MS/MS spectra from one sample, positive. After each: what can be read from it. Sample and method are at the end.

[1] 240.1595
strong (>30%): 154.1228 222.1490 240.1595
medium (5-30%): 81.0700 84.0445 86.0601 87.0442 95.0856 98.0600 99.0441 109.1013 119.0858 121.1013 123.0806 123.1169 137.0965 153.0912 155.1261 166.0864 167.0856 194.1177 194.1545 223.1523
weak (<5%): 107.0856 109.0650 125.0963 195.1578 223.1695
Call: C13H22NO3+; most likely C13H21NO3 as [M+H]+. No structure assigned. Eluted at 3.3 min.

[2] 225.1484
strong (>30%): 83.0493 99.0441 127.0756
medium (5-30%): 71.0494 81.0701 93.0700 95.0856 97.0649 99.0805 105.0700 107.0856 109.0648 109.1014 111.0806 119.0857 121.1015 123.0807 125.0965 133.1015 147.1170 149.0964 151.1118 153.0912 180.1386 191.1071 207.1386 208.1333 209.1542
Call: Assigned ions: 127.0756 C7H11O2+, 99.0441 C5H7O2+. Ion formula C13H21O3+; adduct and structure open. Eluted at 3.4 min.

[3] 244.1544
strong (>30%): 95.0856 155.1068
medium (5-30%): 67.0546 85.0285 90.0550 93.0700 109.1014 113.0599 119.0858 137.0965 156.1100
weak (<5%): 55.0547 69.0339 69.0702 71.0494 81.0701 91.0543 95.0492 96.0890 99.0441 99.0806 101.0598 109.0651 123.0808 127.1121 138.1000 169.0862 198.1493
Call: Ion formula C12H22NO4+; adduct and structure open. Eluted at 3.4 min.

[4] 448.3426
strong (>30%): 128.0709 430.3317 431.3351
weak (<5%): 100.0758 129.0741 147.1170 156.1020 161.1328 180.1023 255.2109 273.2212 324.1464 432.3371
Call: Assigned ions: 430.3317 C27H44NO3+, 161.1328 C12H17+, 128.0709 C6H10NO2+, 100.0758 C5H10NO+. Ion formula C27H46NO4+; adduct and structure open. Eluted at 3.4 min.

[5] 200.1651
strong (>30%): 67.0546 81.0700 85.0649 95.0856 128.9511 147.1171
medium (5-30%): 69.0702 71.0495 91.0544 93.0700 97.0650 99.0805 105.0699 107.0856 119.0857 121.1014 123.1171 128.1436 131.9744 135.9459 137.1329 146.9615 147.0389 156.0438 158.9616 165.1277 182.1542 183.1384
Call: Assigned ions: 95.0856 C7H11+, 81.0700 C6H9+. Ion formula C11H22NO2+; adduct and structure open. Eluted at 3.5 min.

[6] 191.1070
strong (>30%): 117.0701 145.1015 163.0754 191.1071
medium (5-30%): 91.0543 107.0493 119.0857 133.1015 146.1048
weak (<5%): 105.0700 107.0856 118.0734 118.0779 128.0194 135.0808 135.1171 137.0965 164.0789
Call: Ion formula C12H15O2+; adduct and structure open. Possibly formed in the source. Eluted at 3.5 min.

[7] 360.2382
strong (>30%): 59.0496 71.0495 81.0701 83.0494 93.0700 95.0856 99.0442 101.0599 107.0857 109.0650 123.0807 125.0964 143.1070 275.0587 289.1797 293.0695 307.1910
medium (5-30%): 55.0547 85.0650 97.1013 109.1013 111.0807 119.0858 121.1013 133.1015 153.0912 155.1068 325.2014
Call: C18H34NO6+; most likely C18H30O6 as [M+NH4]+. No structure assigned. Eluted at 3.5 min.

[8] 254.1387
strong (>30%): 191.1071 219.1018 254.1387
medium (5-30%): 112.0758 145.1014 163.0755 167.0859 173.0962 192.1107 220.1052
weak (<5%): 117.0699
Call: C13H16O4, seen as [M+NH4]+; assigned to Ibuprofen carboxy acid, CC(Cc1ccc(C(C)C(=O)O)cc1)C(=O)O. Likely class: Phenylpropanoic acids. Eluted at 3.5 min.
Candidates for C13H16O4 [M+NH4]+, with the chance of each: Ibuprofen carboxy acid, CC(Cc1ccc(C(C)C(=O)O)cc1)C(=O)O 0.92; none of these 0.08

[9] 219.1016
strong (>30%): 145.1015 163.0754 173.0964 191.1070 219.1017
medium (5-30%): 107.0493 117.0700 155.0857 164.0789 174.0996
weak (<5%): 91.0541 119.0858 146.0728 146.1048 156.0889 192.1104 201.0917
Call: Fragments: 173.0964 C12H13O+, 163.0754 C10H11O2+, 145.1015 C11H13+. Ion formula C13H15O3+; adduct and structure open. Eluted at 3.5 min.

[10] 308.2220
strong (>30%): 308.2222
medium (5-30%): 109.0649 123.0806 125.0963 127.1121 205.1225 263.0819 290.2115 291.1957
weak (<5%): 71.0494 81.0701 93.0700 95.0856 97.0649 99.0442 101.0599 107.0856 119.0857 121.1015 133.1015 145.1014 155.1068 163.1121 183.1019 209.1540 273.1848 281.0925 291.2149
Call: Ion formula C18H30NO3+; adduct and structure open. Eluted at 3.5 min.

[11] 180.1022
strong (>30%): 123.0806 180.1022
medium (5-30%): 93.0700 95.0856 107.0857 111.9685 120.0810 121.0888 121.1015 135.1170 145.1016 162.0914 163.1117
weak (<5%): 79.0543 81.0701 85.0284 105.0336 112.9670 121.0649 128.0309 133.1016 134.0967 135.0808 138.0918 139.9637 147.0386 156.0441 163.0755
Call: Ion formula C10H14NO2+; adduct and structure open. Eluted at 3.5 min.
Candidates for C10H13NO2 [M+H]+, with the chance of each: XMC, CNC(=O)Oc1cc(C)cc(C)c1 0.30; (2,6-dimethylphenyl) 2-aminoacetate, Cc1cccc(C)c1OC(=O)CN 0.10; Xylylcarb, CNC(=O)Oc1ccc(C)c(C)c1 0.05; none of these 0.55

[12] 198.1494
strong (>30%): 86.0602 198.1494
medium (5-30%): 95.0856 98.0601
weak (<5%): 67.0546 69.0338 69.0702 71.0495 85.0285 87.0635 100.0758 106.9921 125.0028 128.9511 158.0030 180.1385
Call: Fragment formulas: 98.0601 C5H8NO+, 95.0856 C7H11+, 86.0602 C4H8NO+. Ion formula C11H20NO2+; adduct and structure open. Eluted at 3.5 min.
